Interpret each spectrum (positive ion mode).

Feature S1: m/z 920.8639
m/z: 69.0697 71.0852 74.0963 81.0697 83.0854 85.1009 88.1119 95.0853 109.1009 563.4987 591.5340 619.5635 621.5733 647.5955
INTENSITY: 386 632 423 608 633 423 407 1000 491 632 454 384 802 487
ion: [C5H9+] [C5H11+] - [C6H9+] [C6H11+] [C6H13+] - [C7H11+] [C8H13+] - [C38H71O4+] [C40H75O4+] - [C42H79O4+]
Composition C58H114NO6+; not identified further. Likely class: Glycerolipids. RT 1697 s. CE 30.

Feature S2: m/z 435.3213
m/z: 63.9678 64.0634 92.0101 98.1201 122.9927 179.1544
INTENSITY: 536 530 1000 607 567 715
Unassigned. RT 1700 s. CE 30.

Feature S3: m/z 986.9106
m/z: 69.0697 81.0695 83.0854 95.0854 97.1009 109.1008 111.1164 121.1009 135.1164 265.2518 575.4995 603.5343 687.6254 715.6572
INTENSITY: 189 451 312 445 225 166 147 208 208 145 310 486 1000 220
ion: [C5H9+] [C6H9+] [C6H11+] [C7H11+] [C7H13+] [C8H13+] [C8H15+] [C9H13+] [C10H15+] [C18H33O+] - [C39H71O4+] [C45H83O4+] [C47H87O4+]
[M+NH4]+ of TG 60:3, C63H116O6 (rule-based lipid annotation). RT 1704 s. CE 30.

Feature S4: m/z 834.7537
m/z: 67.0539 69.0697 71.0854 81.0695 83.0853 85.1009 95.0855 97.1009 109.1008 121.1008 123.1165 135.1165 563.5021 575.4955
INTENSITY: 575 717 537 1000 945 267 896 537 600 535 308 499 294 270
ion: [C5H7+] [C5H9+] [C5H11+] [C6H9+] [C6H11+] [C6H13+] [C7H11+] [C7H13+] [C8H13+] [C9H13+] [C9H15+] [C10H15+] [C36H67O4+] -
Likely formula C52H96O6 ([M+NH4]+, ion C52H100NO6+). Likely class: Glycerolipids. RT 1707 s. CE 30.

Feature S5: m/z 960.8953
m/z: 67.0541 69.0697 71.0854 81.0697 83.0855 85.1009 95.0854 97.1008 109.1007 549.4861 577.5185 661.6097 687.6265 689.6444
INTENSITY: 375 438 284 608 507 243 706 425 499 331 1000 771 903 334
ion: [C5H7+] [C5H9+] [C5H11+] [C6H9+] [C6H11+] [C6H13+] [C7H11+] [C7H13+] [C8H13+] [C35H65O4+] [C37H69O4+] [C43H81O4+] [C45H83O4+] [C45H85O4+]
[M+NH4]+ of TG 58:2, C61H114O6 (rule-based lipid annotation). RT 1709 s. CE 30.

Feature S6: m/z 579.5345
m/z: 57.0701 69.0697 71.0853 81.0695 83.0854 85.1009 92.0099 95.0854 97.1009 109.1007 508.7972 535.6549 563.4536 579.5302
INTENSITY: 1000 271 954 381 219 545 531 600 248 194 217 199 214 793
ion: [C4H9+] [C5H9+] [C5H11+] [C6H9+] [C6H11+] [C6H13+] - [C7H11+] [C7H13+] [C8H13+] - - - [precursor]
Composition C37H71O4+; not identified further. Likely class: Glycerolipids. RT 1709 s. CE 30.

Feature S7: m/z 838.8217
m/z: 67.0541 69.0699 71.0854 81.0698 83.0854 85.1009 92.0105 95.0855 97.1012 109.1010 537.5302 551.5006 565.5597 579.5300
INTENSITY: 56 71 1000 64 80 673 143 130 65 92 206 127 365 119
ion: [C5H7+] [C5H9+] [C5H11+] [C6H9+] [C6H11+] [C6H13+] - [C7H11+] [C7H13+] [C8H13+] - - - -
Tentative composition C53H108NO5+. RT 1712 s. CE 30.

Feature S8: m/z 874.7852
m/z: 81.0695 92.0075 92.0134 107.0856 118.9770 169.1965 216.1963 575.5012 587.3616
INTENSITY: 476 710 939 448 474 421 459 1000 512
ion: [C6H9+] - - [C8H11+] - - - [C37H67O4+] -
Composition C55H104NO6+; not identified further. RT 1718 s. CE 30.

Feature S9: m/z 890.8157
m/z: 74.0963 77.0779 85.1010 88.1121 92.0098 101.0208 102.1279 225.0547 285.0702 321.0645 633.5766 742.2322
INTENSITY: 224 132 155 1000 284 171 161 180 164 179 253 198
ion: - - [C6H13+] - - - - - - - - -
Composition C56H108NO6+; not identified further. Likely class: Glycerolipids. RT 1727 s. CE 30.

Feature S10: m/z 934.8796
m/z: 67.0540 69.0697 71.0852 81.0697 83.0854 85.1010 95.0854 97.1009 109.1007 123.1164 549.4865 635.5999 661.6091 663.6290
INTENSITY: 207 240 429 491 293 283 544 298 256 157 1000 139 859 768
ion: [C5H7+] [C5H9+] [C5H11+] [C6H9+] [C6H11+] [C6H13+] [C7H11+] [C7H13+] [C8H13+] [C9H15+] [C35H65O4+] - [C43H81O4+] [C43H83O4+]
Composition C59H116NO6+; not identified further. Likely class: Glycerolipids. RT 1728 s. CE 30.

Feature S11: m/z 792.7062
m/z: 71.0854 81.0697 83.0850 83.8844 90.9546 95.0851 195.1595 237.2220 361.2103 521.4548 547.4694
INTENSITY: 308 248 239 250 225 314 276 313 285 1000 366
ion: [C5H11+] [C6H9+] [C6H11+] - - [C7H11+] - - - [C33H61O4+] [C35H63O4+]
Lipid: TG 46:2 (C49H90O6, [M+NH4]+). Sum composition; the individual chains are not resolved. RT 1735 s. CE 30.

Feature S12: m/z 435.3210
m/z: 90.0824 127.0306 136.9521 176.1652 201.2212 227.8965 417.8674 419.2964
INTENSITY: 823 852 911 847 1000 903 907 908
Unknown. RT 1747 s. CE 30.

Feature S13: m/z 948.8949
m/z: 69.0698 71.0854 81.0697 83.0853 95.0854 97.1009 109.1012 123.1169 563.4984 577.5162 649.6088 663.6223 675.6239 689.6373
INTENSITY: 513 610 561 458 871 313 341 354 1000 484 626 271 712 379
ion: [C5H9+] [C5H11+] [C6H9+] [C6H11+] [C7H11+] [C7H13+] [C8H13+] [C9H15+] - [C37H69O4+] [C42H81O4+] - - -
[M+NH4]+ of TG 57:1, C60H114O6 (rule-based lipid annotation). RT 1748 s. CE 30.

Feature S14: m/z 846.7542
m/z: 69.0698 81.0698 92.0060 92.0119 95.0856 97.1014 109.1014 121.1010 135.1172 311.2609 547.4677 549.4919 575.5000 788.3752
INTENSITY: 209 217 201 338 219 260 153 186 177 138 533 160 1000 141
ion: [C5H9+] [C6H9+] - - [C7H11+] [C7H13+] [C8H13+] [C9H13+] [C10H15+] [C22H33N+•] - - [C37H67O4+] -
Composition C53H100NO6+; not identified further. Likely class: Glycerolipids. RT 1750 s. CE 30.

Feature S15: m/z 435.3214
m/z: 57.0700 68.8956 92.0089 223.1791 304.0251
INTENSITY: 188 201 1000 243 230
Unassigned. RT 1754 s. CE 30.

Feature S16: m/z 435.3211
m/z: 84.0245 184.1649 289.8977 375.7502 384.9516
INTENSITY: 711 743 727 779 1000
No confident match or formula. RT 1761 s. CE 30.

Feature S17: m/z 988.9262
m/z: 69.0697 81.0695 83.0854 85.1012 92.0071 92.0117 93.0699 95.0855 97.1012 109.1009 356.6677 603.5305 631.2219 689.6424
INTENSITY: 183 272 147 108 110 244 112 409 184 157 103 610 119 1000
ion: [C5H9+] [C6H9+] [C6H11+] [C6H13+] - - [C7H9+] [C7H11+] [C7H13+] [C8H13+] - - - [C45H85O4+]
triacylglycerol; TG 60:2; C63H118O6; [M+NH4]+. RT 1764 s. CE 30.

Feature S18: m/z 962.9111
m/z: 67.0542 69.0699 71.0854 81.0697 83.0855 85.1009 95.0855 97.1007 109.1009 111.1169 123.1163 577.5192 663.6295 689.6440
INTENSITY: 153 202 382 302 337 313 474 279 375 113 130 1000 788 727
ion: [C5H7+] [C5H9+] [C5H11+] [C6H9+] [C6H11+] [C6H13+] [C7H11+] [C7H13+] [C8H13+] [C8H15+] [C9H15+] [C37H69O4+] - [C45H85O4+]
[M+NH4]+ of TG 58:1, C61H116O6 (rule-based lipid annotation). Only the total of carbons and double bonds is known. RT 1772 s. CE 30.

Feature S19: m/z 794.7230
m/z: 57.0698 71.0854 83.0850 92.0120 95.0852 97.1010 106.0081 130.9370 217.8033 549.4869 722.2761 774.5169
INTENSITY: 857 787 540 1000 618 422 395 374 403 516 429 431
ion: [C4H9+] [C5H11+] [C6H11+] - [C7H11+] [C7H13+] - - - [C35H65O4+] - -
Composition C49H96NO6+; not identified further. RT 1778 s. CE 30.

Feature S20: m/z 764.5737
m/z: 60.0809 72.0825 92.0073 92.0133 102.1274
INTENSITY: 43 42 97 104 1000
No confident match or formula. RT 1778 s. CE 30.

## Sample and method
Sample origin: Mus musculus
MS platform: Thermo Q Exactive Orbitrap
Strain: 3T3-L1
Treatment: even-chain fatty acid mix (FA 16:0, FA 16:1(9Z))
Genotype: wild type
Time: 96 h
Material: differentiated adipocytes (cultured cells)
Dose: 100 uM
Title: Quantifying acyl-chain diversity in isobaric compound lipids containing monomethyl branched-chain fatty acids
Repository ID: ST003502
